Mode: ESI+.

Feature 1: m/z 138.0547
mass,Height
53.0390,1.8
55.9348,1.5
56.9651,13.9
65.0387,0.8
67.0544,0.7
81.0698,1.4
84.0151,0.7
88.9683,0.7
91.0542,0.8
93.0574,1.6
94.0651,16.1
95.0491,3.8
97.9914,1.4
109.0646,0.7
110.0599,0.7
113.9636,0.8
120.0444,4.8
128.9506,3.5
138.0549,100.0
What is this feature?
The ion is C7H8NO2+. Eluted at 153 s.
Peaks: 53.0390: C4H5+; 65.0387: C5H5+; 67.0544: C5H7+; 94.0651: C6H8N+; 95.0491: C6H7O+; 110.0599: C6H8NO+; 120.0444: C7H6NO+; 138.0549: C7H8NO2+ (precursor)

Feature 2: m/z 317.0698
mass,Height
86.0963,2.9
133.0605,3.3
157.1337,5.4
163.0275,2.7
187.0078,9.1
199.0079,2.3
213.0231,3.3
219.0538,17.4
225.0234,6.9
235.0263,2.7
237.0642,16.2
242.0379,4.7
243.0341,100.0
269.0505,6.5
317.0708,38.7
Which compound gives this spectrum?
No confident match or formula. Eluted at 114 s.

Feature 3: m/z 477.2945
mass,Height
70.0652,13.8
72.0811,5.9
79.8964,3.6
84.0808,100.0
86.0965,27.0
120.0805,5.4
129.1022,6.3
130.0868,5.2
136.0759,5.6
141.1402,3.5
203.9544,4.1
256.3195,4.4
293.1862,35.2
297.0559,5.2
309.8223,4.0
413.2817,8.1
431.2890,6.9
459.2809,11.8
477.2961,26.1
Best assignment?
The ion is C26H41N2O6+. Eluted at 187 s.
Chance of each structure: CCCCCC(O)C=CC1=C(CC=CCCCC(=O)O)C(C)(O)N(CCCCC(N)C(=O)O)C1=O as [M+H-H2O]+: 0.08; CCCCCC(=O)C=CC1=C(CC=CCCCC(=O)O)C(C)N(CCCCC(N)C(=O)O)C1=O as [M+H]+ (in silico): 0.04; other: 0.88
Peaks: 70.0652: C4H8N+; 72.0811: C4H10N+; 84.0808: C5H10N+; 86.0965: C5H12N+; 120.0805: C8H10N+; 129.1022: C6H13N2O+; 130.0868: C6H12NO2+; 136.0759: C8H10NO+; 293.1862: C16H25N2O3+; 431.2890: C25H39N2O4+; 477.2961: C26H41N2O6+ (precursor)

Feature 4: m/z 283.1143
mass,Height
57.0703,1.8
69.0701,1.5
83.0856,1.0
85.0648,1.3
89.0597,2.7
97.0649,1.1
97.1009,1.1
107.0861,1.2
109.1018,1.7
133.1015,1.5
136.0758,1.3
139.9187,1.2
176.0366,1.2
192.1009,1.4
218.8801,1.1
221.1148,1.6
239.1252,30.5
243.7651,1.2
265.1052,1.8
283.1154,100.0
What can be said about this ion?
C12H20NaO6+; most likely C12H20O6 as [M+Na]+. No structure assigned. Eluted at 190 s.
Peaks: 57.0703: C4H9+; 69.0701: C5H9+; 85.0648: C5H9O+; 89.0597: C4H9O2+; 109.1018: C8H13+; 133.1015: C10H13+; 221.1148: C11H18NaO3+; 239.1252: C11H20NaO4+; 265.1052: C12H18NaO5+; 283.1154: C12H20NaO6+ (precursor)

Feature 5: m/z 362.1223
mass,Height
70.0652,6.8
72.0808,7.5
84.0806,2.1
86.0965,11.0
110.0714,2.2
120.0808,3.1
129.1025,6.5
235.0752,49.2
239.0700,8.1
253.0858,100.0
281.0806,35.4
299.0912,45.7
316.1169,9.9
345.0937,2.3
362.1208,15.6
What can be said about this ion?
The ion is C18H20NO7+. Eluted at 172 s.
Peaks: 70.0652: C4H8N+; 72.0808: C4H10N+; 86.0965: C5H12N+; 235.0752: C16H11O2+; 239.0700: C15H11O3+; 253.0858: C16H13O3+; 281.0806: C17H13O4+; 299.0912: C17H15O5+; 316.1169: C17H18NO5+; 362.1208: C18H20NO7+ (precursor)

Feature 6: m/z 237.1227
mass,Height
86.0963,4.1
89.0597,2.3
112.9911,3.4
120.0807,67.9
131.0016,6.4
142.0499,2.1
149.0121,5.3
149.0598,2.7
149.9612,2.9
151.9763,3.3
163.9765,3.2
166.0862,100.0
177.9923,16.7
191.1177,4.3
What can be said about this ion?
C12H17N2O3+; most likely C12H16N2O3 as [M+H]+. No structure assigned. Likely class: Carboxylic acids and derivatives. Eluted at 161 s.
Chance of each structure for C12H16N2O3 [M+H]+: Ala-phe, CC(N)C(=O)NC(Cc1ccccc1)C(=O)O: 0.30; other: 0.70
Peaks: 86.0963: C5H12N+; 120.0807: C8H10N+; 166.0862: C9H12NO2+; 191.1177: C11H15N2O+

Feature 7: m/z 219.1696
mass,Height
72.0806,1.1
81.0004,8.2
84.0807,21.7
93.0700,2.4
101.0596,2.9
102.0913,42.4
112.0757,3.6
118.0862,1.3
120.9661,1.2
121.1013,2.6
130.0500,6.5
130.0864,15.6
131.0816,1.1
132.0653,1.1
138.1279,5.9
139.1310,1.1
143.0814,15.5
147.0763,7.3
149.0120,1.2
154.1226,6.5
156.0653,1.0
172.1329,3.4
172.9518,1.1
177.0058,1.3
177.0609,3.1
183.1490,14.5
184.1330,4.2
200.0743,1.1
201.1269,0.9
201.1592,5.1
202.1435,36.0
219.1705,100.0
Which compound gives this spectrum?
The ion is C10H23N2O3+. Eluted at 40 s.
Peaks: 84.0807: C5H10N+; 93.0700: C7H9+; 101.0596: C5H9O2+; 102.0913: C5H12NO+; 112.0757: C6H10NO+; 121.1013: C9H13+; 130.0864: C6H12NO2+; 138.1279: C9H16N+; 147.0763: C5H11N2O3+; 154.1226: C9H16NO+; 172.1329: C9H18NO2+; 183.1490: C10H19N2O+; 184.1330: C10H18NO2+; 201.1592: C10H21N2O2+; 202.1435: C10H20NO3+; 219.1705: C10H23N2O3+ (precursor)

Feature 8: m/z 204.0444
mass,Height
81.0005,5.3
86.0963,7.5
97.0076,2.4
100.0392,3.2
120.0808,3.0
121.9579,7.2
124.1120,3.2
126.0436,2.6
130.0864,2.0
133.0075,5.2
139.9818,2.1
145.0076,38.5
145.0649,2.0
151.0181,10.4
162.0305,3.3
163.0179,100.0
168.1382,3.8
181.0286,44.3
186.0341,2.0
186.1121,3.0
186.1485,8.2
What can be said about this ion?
Unknown. Eluted at 150 s.

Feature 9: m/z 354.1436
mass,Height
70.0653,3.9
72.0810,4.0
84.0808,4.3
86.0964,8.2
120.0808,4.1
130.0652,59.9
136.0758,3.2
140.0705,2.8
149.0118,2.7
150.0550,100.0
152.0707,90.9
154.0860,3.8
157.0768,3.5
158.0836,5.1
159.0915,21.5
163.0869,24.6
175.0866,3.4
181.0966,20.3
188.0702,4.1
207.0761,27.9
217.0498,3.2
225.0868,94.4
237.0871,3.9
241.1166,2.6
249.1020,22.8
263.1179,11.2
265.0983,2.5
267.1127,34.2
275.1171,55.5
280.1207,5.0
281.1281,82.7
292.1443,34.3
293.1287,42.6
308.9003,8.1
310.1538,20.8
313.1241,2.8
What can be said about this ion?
C19H20N3O4+; most likely C19H19N3O4 as [M+H]+. No structure assigned. Eluted at 192 s.
Chance of each structure for C19H19N3O4 [M+H]+: Cc1ncc(CO)c(C2NC(C(=O)O)Cc3c2[nH]c2ccccc32)c1O: 0.46; Cc1ncc(CO)c(C=NC(Cc2c[nH]c3ccccc23)C(=O)O)c1O: 0.09; O=C(O)C1=CC(=CC=NC(Cc2c[nH]c3ccccc23)C(=O)O)CCN1: 0.03; other: 0.42
Peaks: 72.0810: C4H10N+; 84.0808: C5H10N+; 86.0964: C5H12N+; 120.0808: C8H10N+; 130.0652: C9H8N+; 150.0550: C8H8NO2+; 152.0707: C8H10NO2+; 159.0915: C10H11N2+; 163.0869: C9H11N2O+; 181.0966: C9H13N2O2+; 188.0702: C11H10NO2+; 207.0761: C10H11N2O3+; 225.0868: C10H13N2O4+; 249.1020: C16H13N2O+; 263.1179: C17H15N2O+; 267.1127: C16H15N2O2+; 275.1171: C18H15N2O+; 281.1281: C17H17N2O2+; 292.1443: C18H18N3O+; 293.1287: C18H17N2O2+; 310.1538: C18H20N3O2+

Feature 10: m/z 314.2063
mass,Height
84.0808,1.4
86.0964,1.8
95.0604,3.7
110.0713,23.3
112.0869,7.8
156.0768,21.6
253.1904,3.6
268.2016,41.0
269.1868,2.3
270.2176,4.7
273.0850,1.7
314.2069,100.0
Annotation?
The ion is C15H28N3O4+. Eluted at 161 s.
Peaks: 86.0964: C5H12N+; 95.0604: C5H7N2+; 110.0713: C5H8N3+; 112.0869: C5H10N3+; 156.0768: C6H10N3O2+; 253.1904: C14H25N2O2+; 268.2016: C14H26N3O2+; 269.1868: C14H25N2O3+; 270.2176: C14H28N3O2+; 314.2069: C15H28N3O4+ (precursor)

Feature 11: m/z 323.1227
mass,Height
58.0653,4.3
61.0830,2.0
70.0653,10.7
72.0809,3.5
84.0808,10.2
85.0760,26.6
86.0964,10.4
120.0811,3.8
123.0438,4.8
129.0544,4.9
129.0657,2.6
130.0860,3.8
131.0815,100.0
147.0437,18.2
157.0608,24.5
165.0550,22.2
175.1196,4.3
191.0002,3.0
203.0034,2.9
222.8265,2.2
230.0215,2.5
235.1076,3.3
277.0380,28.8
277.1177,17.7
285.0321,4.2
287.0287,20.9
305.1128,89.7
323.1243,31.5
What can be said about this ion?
C15H19N2O6+; most likely C15H18N2O6 as [M+H]+. No structure assigned. Eluted at 132 s.
Peaks: 58.0653: C3H8N+; 70.0653: C4H8N+; 84.0808: C5H10N+; 85.0760: C4H9N2+; 86.0964: C5H12N+; 123.0438: C7H7O2+; 129.0544: C6H9O3+; 131.0815: C5H11N2O2+; 147.0437: C9H7O2+; 157.0608: C6H9N2O3+; 165.0550: C9H9O3+; 277.1177: C14H17N2O4+; 305.1128: C15H17N2O5+; 323.1243: C15H19N2O6+ (precursor)

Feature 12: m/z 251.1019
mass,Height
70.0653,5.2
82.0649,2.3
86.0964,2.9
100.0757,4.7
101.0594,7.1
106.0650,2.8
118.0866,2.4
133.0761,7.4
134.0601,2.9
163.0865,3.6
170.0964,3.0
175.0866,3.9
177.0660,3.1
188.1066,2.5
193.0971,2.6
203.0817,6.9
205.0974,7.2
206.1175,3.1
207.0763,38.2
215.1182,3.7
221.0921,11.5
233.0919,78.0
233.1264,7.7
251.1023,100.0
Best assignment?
The ion is C12H15N2O4+. Eluted at 163 s.
Peaks: 70.0653: C4H8N+; 100.0757: C5H10NO+; 101.0594: C5H9O2+; 133.0761: C8H9N2+; 163.0865: C9H11N2O+; 175.0866: C10H11N2O+; 203.0817: C11H11N2O2+; 205.0974: C11H13N2O2+; 207.0763: C10H11N2O3+; 221.0921: C11H13N2O3+; 233.0919: C12H13N2O3+; 251.1023: C12H15N2O4+ (precursor)

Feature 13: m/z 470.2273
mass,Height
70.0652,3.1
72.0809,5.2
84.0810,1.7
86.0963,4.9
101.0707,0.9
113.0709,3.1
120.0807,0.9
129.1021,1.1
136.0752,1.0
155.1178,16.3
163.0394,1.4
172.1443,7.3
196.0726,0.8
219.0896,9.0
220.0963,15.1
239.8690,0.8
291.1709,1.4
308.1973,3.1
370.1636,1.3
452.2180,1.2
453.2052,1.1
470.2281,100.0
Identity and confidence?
C25H32N3O6+; most likely C25H31N3O6 as [M+H]+. No structure assigned. Eluted at 174 s.
Peaks: 70.0652: C4H8N+; 72.0809: C4H10N+; 84.0810: C5H10N+; 86.0963: C5H12N+; 101.0707: C4H9N2O+; 113.0709: C5H9N2O+; 120.0807: C8H10N+; 129.1021: C6H13N2O+; 136.0752: C8H10NO+; 155.1178: C8H15N2O+; 163.0394: C9H7O3+; 172.1443: C8H18N3O+; 219.0896: C12H13NO3+•; 220.0963: C12H14NO3+; 291.1709: C16H23N2O3+; 308.1973: C16H26N3O3+; 370.1636: C21H24NO5+; 452.2180: C25H30N3O5+; 470.2281: C25H32N3O6+ (precursor)

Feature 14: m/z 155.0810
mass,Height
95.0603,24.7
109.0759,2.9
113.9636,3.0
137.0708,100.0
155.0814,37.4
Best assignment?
The ion is C7H11N2O2+. Eluted at 43 s.
Peaks: 95.0603: C5H7N2+; 137.0708: C7H9N2O+; 155.0814: C7H11N2O2+ (precursor)

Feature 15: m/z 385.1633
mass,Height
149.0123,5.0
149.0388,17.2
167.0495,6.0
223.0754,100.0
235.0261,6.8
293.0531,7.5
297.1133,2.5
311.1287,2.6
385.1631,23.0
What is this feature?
No annotation. Eluted at 101 s.

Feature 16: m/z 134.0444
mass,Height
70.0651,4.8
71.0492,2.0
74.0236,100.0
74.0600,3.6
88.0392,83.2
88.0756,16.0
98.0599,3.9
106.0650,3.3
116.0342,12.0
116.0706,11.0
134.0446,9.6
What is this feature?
The ion is C4H8NO4+. Eluted at 38 s.
Peaks: 74.0236: C2H4NO2+; 88.0392: C3H6NO2+; 116.0342: C4H6NO3+; 134.0446: C4H8NO4+ (precursor)

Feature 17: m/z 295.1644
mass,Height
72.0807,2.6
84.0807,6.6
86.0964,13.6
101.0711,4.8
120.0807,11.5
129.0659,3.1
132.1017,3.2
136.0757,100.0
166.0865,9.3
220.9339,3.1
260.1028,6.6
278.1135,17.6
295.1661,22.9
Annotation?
Tentative: H-Tyr-Leu-OH (C15H22N2O4, [M+H]+), CC(C)CC(NC(=O)C(N)Cc1ccc(O)cc1)C(=O)O, or a close isomer. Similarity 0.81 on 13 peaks. Eluted at 167 s.
Peaks: 72.0807: C4H10N+; 84.0807: C5H10N+; 86.0964: C5H12N+; 120.0807: C8H10N+; 132.1017: C6H14NO2+; 136.0757: C8H10NO+; 166.0865: C9H12NO2+; 295.1661: C15H23N2O4+ (precursor)

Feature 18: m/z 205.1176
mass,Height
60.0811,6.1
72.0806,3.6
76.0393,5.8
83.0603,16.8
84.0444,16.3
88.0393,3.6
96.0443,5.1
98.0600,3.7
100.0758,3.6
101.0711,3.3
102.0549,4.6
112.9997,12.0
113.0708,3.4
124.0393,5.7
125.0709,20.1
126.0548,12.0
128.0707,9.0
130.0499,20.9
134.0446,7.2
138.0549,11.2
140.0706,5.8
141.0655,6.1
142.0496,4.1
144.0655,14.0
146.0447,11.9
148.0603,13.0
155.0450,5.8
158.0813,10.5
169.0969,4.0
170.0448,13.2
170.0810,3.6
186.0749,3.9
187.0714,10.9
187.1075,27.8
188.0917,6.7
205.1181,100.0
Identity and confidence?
The ion is C8H17N2O4+. Eluted at 40 s.
Chance of each structure for C8H16N2O4 [M+H]+: NCCCNC(CCC(=O)O)C(=O)O: 0.09; 2-acetamido-4-amino-2,4,6-trideoxy-galactose, CC(=O)NC1C(O)OC(C)C(N)C1O: 0.07; other: 0.84
Peaks: 60.0811: C3H10N+; 72.0806: C4H10N+; 76.0393: C2H6NO2+; 83.0603: C4H7N2+; 84.0444: C4H6NO+; 88.0393: C3H6NO2+; 96.0443: C5H6NO+; 98.0600: C5H8NO+; 100.0758: C5H10NO+; 101.0711: C4H9N2O+; 102.0549: C4H8NO2+; 113.0708: C5H9N2O+; 124.0393: C6H6NO2+; 125.0709: C6H9N2O+; 126.0548: C6H8NO2+; 128.0707: C6H10NO2+; 130.0499: C5H8NO3+; 134.0446: C4H8NO4+; 138.0549: C7H8NO2+; 140.0706: C7H10NO2+; 141.0655: C6H9N2O2+; 142.0496: C6H8NO3+; 144.0655: C6H10NO3+; 146.0447: C5H8NO4+; 148.0603: C5H10NO4+; 158.0813: C7H12NO3+; 169.0969: C8H13N2O2+; 170.0810: C8H12NO3+; 187.1075: C8H15N2O3+; 188.0917: C8H14NO4+; 205.1181: C8H17N2O4+ (precursor)

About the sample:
Species: Mandrillus sphinx
Mass spectrometer: Q Exactive
Extract: 50% methanol
Method: LC-MS/MS, Q Exactive, DDA
Material: feces
Dataset: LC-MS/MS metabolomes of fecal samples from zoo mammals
